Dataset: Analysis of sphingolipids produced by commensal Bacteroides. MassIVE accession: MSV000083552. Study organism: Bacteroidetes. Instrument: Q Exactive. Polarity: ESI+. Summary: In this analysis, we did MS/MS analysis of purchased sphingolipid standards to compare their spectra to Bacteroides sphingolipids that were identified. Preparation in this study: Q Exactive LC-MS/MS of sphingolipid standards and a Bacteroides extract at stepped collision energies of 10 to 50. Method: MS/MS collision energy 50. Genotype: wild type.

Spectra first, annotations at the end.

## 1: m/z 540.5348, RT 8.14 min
# TALL
76.039 [C2H6NO2+], 69.070 [C5H9+]
# MEDIUM
135.117 [C10H15+], 121.101 [C9H13+], 109.101 [C8H13+], 107.085 [C8H11+], 97.101 [C7H13+], 95.085 [C7H11+], 93.070 [C7H9+], 83.085 [C6H11+], 81.070 [C6H9+], 67.054 [C5H7+], 57.070 [C4H9+], 55.055 [C4H7+]
# SHORT
149.132 [C11H17+], 123.117 [C9H15+], 111.117 [C8H15+], 97.065 [C6H9O+], 85.101, 79.054 [C6H7+], 71.086 [C5H11+], 55.018 [C3H3O+]
## 2: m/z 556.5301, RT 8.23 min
# TALL
252.268 [C17H34N+], 97.101 [C7H13+], 95.085 [C7H11+], 83.085 [C6H11+], 81.070 [C6H9+], 70.065 [C4H8N+], 69.070 [C5H9+], 67.054 [C5H7+], 60.045 [C2H6NO+], 55.055 [C4H7+]
# MEDIUM
270.279 [C17H36NO+], 240.268 [C16H34N+], 109.101 [C8H13+], 93.070 [C7H9+], 85.101 [C6H13+], 71.086 [C5H11+], 57.070 [C4H9+]
# SHORT
284.294 [C18H38NO+], 266.284 [C18H36N+], 135.117 [C10H15+], 123.117 [C9H15+], 121.101 [C9H13+], 111.117 [C8H15+], 107.086 [C8H11+], 84.044 [C4H6NO+], 79.054 [C6H7+], 71.049 [C4H7O+], 56.050 [C3H6N+]
## 3: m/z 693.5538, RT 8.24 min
# TALL
552.535 [C35H70NO3+], 534.524 [C35H68NO2+], 326.305 [C20H40NO2+], 308.294 [C20H38NO+], 95.085 [C7H11+], 84.044 [C4H6NO+], 83.085 [C6H11+], 81.070 [C6H9+], 67.054 [C5H7+], 60.045 [C2H6NO+]
# MEDIUM
284.294 [C18H38NO+], 266.284 [C18H36N+], 123.117 [C9H15+], 111.117 [C8H15+], 109.101 [C8H13+], 97.101 [C7H13+], 85.101 [C6H13+], 71.086 [C5H11+], 69.070 [C5H9+], 57.070 [C4H9+], 55.055 [C4H7+]
# SHORT
516.513 [C35H66NO+], 268.263 [C17H34NO+], 254.284 [C17H36N+], 137.132 [C10H17+], 71.049 [C4H7O+], 70.065 [C4H8N+], 56.050 [C3H6N+]
## 4: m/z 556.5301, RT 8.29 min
# TALL
95.085 [C7H11+], 83.086 [C6H11+], 81.070 [C6H9+], 70.065 [C4H8N+], 69.070 [C5H9+], 67.054 [C5H7+], 60.045 [C2H6NO+], 55.055 [C4H7+]
# MEDIUM
284.294 [C18H38NO+], 270.279 [C17H36NO+], 266.284 [C18H36N+], 254.284 [C17H36N+], 252.268 [C17H34N+], 111.117 [C8H15+], 109.101 [C8H13+], 97.101 [C7H13+], 71.086 [C5H11+], 57.070 [C4H9+], 56.050 [C3H6N+]
# SHORT
240.268 [C16H34N+], 135.117 [C10H15+], 123.117 [C9H15+], 121.101 [C9H13+], 107.085 [C8H11+], 93.070 [C7H9+], 85.101 [C6H13+], 84.044 [C4H6NO+], 79.054 [C6H7+]
## 5: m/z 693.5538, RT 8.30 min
# TALL
552.535 [C35H70NO3+], 534.524 [C35H68NO2+], 326.305 [C20H40NO2+], 308.294 [C20H38NO+], 95.085 [C7H11+], 81.070 [C6H9+], 67.054 [C5H7+], 60.045 [C2H6NO+]
# MEDIUM
284.294 [C18H38NO+], 266.284 [C18H36N+], 123.117 [C9H15+], 111.117 [C8H15+], 109.101 [C8H13+], 97.101 [C7H13+], 85.101 [C6H13+], 84.044 [C4H6NO+], 83.085 [C6H11+], 71.086 [C5H11+], 69.070 [C5H9+], 57.070 [C4H9+], 55.055 [C4H7+]
# SHORT
516.514 [C35H66NO+], 340.320 [C21H42NO2+], 268.263 [C17H34NO+], 137.133 [C10H17+], 79.054 [C6H7+], 70.065 [C4H8N+], 56.050 [C3H6N+]
## 6: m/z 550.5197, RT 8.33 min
# TALL
298.347 [C20H44N+], 71.086 [C5H11+], 57.070 [C4H9+]
# MEDIUM
95.085 [C7H11+], 85.101 [C6H13+], 83.085 [C6H11+], 69.070 [C5H9+], 58.066 [C3H8N+], 55.055 [C4H7+]
# SHORT
431.480, 296.330 [C20H42N+], 121.101 [C9H13+], 97.101 [C7H13+], 97.065 [C6H9O+], 93.070 [C7H9+], 89.060, 81.070 [C6H9+], 67.054 [C5H7+]
## 7: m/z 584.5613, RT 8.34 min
# TALL
106.050, 60.045
# MEDIUM
97.101 [C7H13+], 95.086 [C7H11+], 88.039, 84.045, 83.085 [C6H11+], 81.070 [C6H9+], 69.070 [C5H9+], 57.070 [C4H9+], 55.055 [C4H7+]
# SHORT
121.101 [C9H13+], 107.086 [C8H11+], 93.070 [C7H9+], 67.054 [C5H7+], 55.018 [C3H3O+]
## 8: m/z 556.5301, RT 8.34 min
# TALL
97.101 [C7H13+], 95.085 [C7H11+], 83.086 [C6H11+], 81.070 [C6H9+], 70.065 [C4H8N+], 69.070 [C5H9+], 67.054 [C5H7+], 60.045 [C2H6NO+], 55.055 [C4H7+]
# MEDIUM
284.294 [C18H38NO+], 270.278 [C17H36NO+], 266.284 [C18H36N+], 254.284 [C17H36N+], 252.269 [C17H34N+], 109.101 [C8H13+], 71.086 [C5H11+], 57.070 [C4H9+]
# SHORT
163.148, 135.117 [C10H15+], 121.101, 111.117 [C8H15+], 107.085 [C8H11+], 97.065 [C6H9O+], 93.070 [C7H9+], 85.101, 79.054 [C6H7+], 71.049 [C4H7O+], 56.050 [C3H6N+]
## 9: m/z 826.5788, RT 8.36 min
# TALL
566.550 [C36H72NO3+], 340.320 [C21H42NO2+]
# MEDIUM
548.539 [C36H70NO2+], 322.310 [C21H40NO+], 97.101 [C7H13+], 95.085 [C7H11+]
# SHORT
751.438, 668.467, 641.828, 553.488, 83.085, 81.070 [C6H9+], 60.045 [C2H6NO+]
## 10: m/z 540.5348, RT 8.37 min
# TALL
254.284 [C17H36N+], 69.070 [C5H9+]
# MEDIUM
97.101 [C7H13+], 83.085 [C6H11+], 71.086 [C5H11+], 64.978, 57.070 [C4H9+], 55.055 [C4H7+]
# SHORT
498.397, 419.508, 348.875, 323.679, 250.736, 244.215, 187.011, 95.085 [C7H11+], 89.059, 85.101 [C6H13+], 81.070 [C6H9+]
## 11: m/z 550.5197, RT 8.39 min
# TALL
298.346 [C20H44N+], 57.070 [C4H9+]
# MEDIUM
85.101 [C6H13+], 71.086 [C5H11+], 58.065 [C3H8N+]
# SHORT
296.331 [C20H42N+]
## 12: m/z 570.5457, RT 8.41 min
# TALL
284.294 [C18H38NO+], 266.284 [C18H36N+], 97.101 [C7H13+], 95.085 [C7H11+], 83.085 [C6H11+], 81.070 [C6H9+], 70.065 [C4H8N+], 69.070 [C5H9+], 67.054 [C5H7+], 60.045 [C2H6NO+], 55.055 [C4H7+]
# MEDIUM
254.284 [C17H36N+], 123.117 [C9H15+], 111.117 [C8H15+], 109.101 [C8H13+], 85.101 [C6H13+], 71.086 [C5H11+], 57.070 [C4H9+]
# SHORT
135.117 [C10H15+], 121.101 [C9H13+], 107.085 [C8H11+], 100.076 [C5H10NO+], 97.065 [C6H9O+], 93.070 [C7H9+], 84.044 [C4H6NO+], 79.054 [C6H7+], 71.049 [C4H7O+], 56.050 [C3H6N+]
## 13: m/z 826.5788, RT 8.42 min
# TALL
566.550 [C36H72NO3+]
# MEDIUM
548.540 [C36H70NO2+], 340.321 [C21H42NO2+], 322.310 [C21H40NO+]
# SHORT
298.310 [C19H40NO+], 280.300 [C19H38N+], 123.117, 109.101 [C8H13+], 97.101 [C7H13+], 95.085 [C7H11+], 84.044 [C4H6NO+], 83.086 [C6H11+], 81.070 [C6H9+], 71.086, 69.070, 67.054 [C5H7+], 60.045 [C2H6NO+]
## 14: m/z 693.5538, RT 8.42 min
# TALL
552.535 [C35H70NO3+], 534.524 [C35H68NO2+], 326.305 [C20H40NO2+], 308.294 [C20H38NO+], 266.284 [C18H36N+], 109.101 [C8H13+], 95.085 [C7H11+], 83.085 [C6H11+], 81.070 [C6H9+], 69.070 [C5H9+], 67.054 [C5H7+], 60.045 [C2H6NO+]
# MEDIUM
340.321 [C21H42NO2+], 284.295 [C18H38NO+], 123.117 [C9H15+], 111.117 [C8H15+], 97.101 [C7H13+], 85.101 [C6H13+], 84.044 [C4H6NO+], 71.086 [C5H11+], 57.070 [C4H9+], 56.050 [C3H6N+], 55.055 [C4H7+]
# SHORT
516.514 [C35H66NO+], 322.310 [C21H40NO+], 280.300 [C19H38N+], 268.263 [C17H34NO+], 70.065 [C4H8N+]
## 15: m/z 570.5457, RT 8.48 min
# TALL
284.295 [C18H38NO+], 266.284 [C18H36N+], 97.101 [C7H13+], 95.085 [C7H11+], 83.085 [C6H11+], 81.070 [C6H9+], 70.065 [C4H8N+], 69.070 [C5H9+], 67.054 [C5H7+], 60.045 [C2H6NO+], 55.055 [C4H7+]
# MEDIUM
254.284 [C17H36N+], 123.117 [C9H15+], 111.117 [C8H15+], 109.101 [C8H13+], 85.101 [C6H13+], 71.086 [C5H11+], 57.070 [C4H9+], 56.050 [C3H6N+]
# SHORT
135.117 [C10H15+], 121.101 [C9H13+], 107.085 [C8H11+], 100.076 [C5H10NO+], 97.065 [C6H9O+], 93.070 [C7H9+], 84.081, 84.044 [C4H6NO+], 79.054 [C6H7+]
## 16: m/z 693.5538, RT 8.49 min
# TALL
552.535 [C35H70NO3+], 534.525 [C35H68NO2+], 326.305 [C20H40NO2+], 308.294 [C20H38NO+], 266.284 [C18H36N+], 95.086 [C7H11+], 84.044 [C4H6NO+], 83.085 [C6H11+], 81.070 [C6H9+], 69.070 [C5H9+], 67.054 [C5H7+], 60.045 [C2H6NO+]
# MEDIUM
516.514 [C35H66NO+], 340.321 [C21H42NO2+], 284.295 [C18H38NO+], 123.117 [C9H15+], 111.117 [C8H15+], 109.101 [C8H13+], 97.101 [C7H13+], 85.101 [C6H13+], 71.086 [C5H11+], 57.070 [C4H9+], 56.050 [C3H6N+], 55.055 [C4H7+]
# SHORT
322.309 [C21H40NO+], 280.300 [C19H38N+], 268.263 [C17H34NO+], 70.065 [C4H8N+]
## 17: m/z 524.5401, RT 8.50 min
# TALL
95.085 [C7H11+], 71.086 [C5H11+], 57.070 [C4H9+]
# MEDIUM
81.070 [C6H9+], 69.070 [C5H9+], 67.054 [C5H7+], 55.055 [C4H7+]
# SHORT
355.176, 310.160, 135.951, 97.101 [C7H13+], 96.089, 85.101 [C6H13+], 85.074, 83.085 [C6H11+], 82.073, 79.982, 78.034, 68.058, 63.038, 58.074, 58.065
## 18: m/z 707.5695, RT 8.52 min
# TALL
566.550 [C36H72NO3+], 548.540 [C36H70NO2+], 340.321 [C21H42NO2+], 322.310 [C21H40NO+], 95.085 [C7H11+], 81.070 [C6H9+]
# MEDIUM
298.310 [C19H40NO+], 280.300 [C19H38N+], 123.117 [C9H15+], 111.117 [C8H15+], 109.101 [C8H13+], 97.101 [C7H13+], 84.044 [C4H6NO+], 83.085 [C6H11+], 71.086 [C5H11+], 69.070 [C5H9+], 67.054 [C5H7+], 60.045 [C2H6NO+], 57.070 [C4H9+], 55.055 [C4H7+]
# SHORT
530.529 [C36H68NO+], 268.300, 268.263 [C17H34NO+], 137.133 [C10H17+], 85.101 [C6H13+], 70.065 [C4H8N+], 56.050 [C3H6N+]
## 19: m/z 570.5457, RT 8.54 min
# TALL
284.294 [C18H38NO+], 266.284 [C18H36N+], 97.101 [C7H13+], 95.085 [C7H11+], 83.085 [C6H11+], 81.070 [C6H9+], 70.065 [C4H8N+], 69.070 [C5H9+], 67.054 [C5H7+], 60.045 [C2H6NO+], 55.055 [C4H7+]
# MEDIUM
254.284 [C17H36N+], 111.117 [C8H15+], 109.101 [C8H13+], 93.070 [C7H9+], 85.101 [C6H13+], 71.086 [C5H11+], 57.070 [C4H9+], 56.050 [C3H6N+]
# SHORT
135.117 [C10H15+], 123.117 [C9H15+], 121.101 [C9H13+], 107.085 [C8H11+], 100.076 [C5H10NO+], 97.065 [C6H9O+], 84.044 [C4H6NO+], 79.054 [C6H7+], 71.049 [C4H7O+]
## 20: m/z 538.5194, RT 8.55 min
# TALL
71.086 [C5H11+], 57.070 [C4H9+]
# MEDIUM
167.055, 109.101 [C8H13+], 95.086 [C7H11+], 91.057, 85.101 [C6H13+], 83.085 [C6H11+], 81.070 [C6H9+], 73.047, 69.070 [C5H9+], 67.054 [C5H7+], 55.055 [C4H7+]
# SHORT
492.031, 423.048, 299.062, 175.896, 169.052, 149.045, 123.117, 96.089, 82.073, 58.074, 53.003
## 21: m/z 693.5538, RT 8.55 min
# TALL
552.535 [C35H70NO3+], 534.524 [C35H68NO2+], 326.305 [C20H40NO2+], 308.294 [C20H38NO+], 266.284 [C18H36N+], 97.101 [C7H13+], 95.085 [C7H11+], 83.086 [C6H11+], 81.070 [C6H9+], 67.054 [C5H7+], 60.045 [C2H6NO+]
# MEDIUM
284.295 [C18H38NO+], 109.101 [C8H13+], 84.044 [C4H6NO+], 71.086 [C5H11+], 69.070 [C5H9+], 57.070 [C4H9+], 55.055 [C4H7+]
# SHORT
641.822, 563.690, 290.926, 200.256, 123.117 [C9H15+], 111.117 [C8H15+], 85.101 [C6H13+], 64.978, 59.061 [C2H7N2+], 56.050 [C3H6N+]
## 22: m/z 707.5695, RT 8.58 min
# TALL
566.550 [C36H72NO3+], 548.540 [C36H70NO2+], 340.321 [C21H42NO2+], 322.310 [C21H40NO+], 95.085 [C7H11+], 81.070 [C6H9+]
# MEDIUM
298.310 [C19H40NO+], 280.300 [C19H38N+], 123.117 [C9H15+], 111.117 [C8H15+], 109.101 [C8H13+], 97.101 [C7H13+], 84.044 [C4H6NO+], 83.085 [C6H11+], 71.086 [C5H11+], 69.070 [C5H9+], 67.054 [C5H7+], 60.045 [C2H6NO+], 57.070 [C4H9+], 55.055 [C4H7+]
# SHORT
530.530 [C36H68NO+], 268.300, 268.263 [C17H34NO+], 137.132 [C10H17+], 85.101 [C6H13+], 70.065, 56.050 [C3H6N+]

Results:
1 (540.5348): Formula only (level 4): C34H69NO3, [M+H]+.
2 (556.5301): Composition C34H70NO4+; not identified further. (p = 1.00)
3 (693.5538): C37H78N2O7P+; most likely C37H77N2O7P as [M+H]+. No structure assigned. Likely class: Organic phosphoric acids and derivatives. (p = 0.94)
4 (556.5301): Composition C34H70NO4+; not identified further.
5 (693.5538): C37H78N2O7P+; most likely C37H77N2O7P as [M+H]+. No structure assigned. Likely class: Organic phosphoric acids and derivatives.
6 (550.5197): Formula only (level 4): C35H67NO3, [M+H]+.
7 (584.5613): Level 4: C36H74NO4+.
8 (556.5301): Composition C34H70NO4+; not identified further.
9 (826.5788): C42H85NO12P+; most likely C42H84NO12P as [M+H]+. No structure assigned. Likely class: Sphingolipids.
10 (540.5348): Formula C34H69NO3 ([M+H]+), rings plus double bonds: 1. No structure assigned.
11 (550.5197): Formula C35H67NO3 ([M+H]+), rings plus double bonds: 3. No structure assigned.
12 (570.5457): Composition C35H72NO4+; not identified further. Likely class: Sphingolipids.
13 (826.5788): C42H85NO12P+; most likely C42H84NO12P as [M+H]+. No structure assigned. Likely class: Sphingolipids.
14 (693.5538): C37H78N2O7P+; most likely C37H77N2O7P as [M+H]+. No structure assigned. Likely class: Organic phosphoric acids and derivatives.
15 (570.5457): Composition C35H72NO4+; not identified further. Likely class: Sphingolipids.
16 (693.5538): C37H78N2O7P+; most likely C37H77N2O7P as [M+H]+. No structure assigned. Likely class: Organic phosphoric acids and derivatives. (p = 0.94)
17 (524.5401): Composition C34H70NO2+; not identified further. (p = 0.97)
18 (707.5695): C38H80N2O7P+; most likely C38H79N2O7P as [M+H]+. No structure assigned. Likely class: Organic phosphoric acids and derivatives. (p = 0.96)
19 (570.5457): Composition C35H72NO4+; not identified further. Likely class: Sphingolipids. (p = 1.00)
20 (538.5194): Composition C34H68NO3+; not identified further.
21 (693.5538): C37H78N2O7P+; most likely C37H77N2O7P as [M+H]+. No structure assigned. Likely class: Organic phosphoric acids and derivatives.
22 (707.5695): C38H80N2O7P+; most likely C38H79N2O7P as [M+H]+. No structure assigned. Likely class: Organic phosphoric acids and derivatives. (p = 0.96)
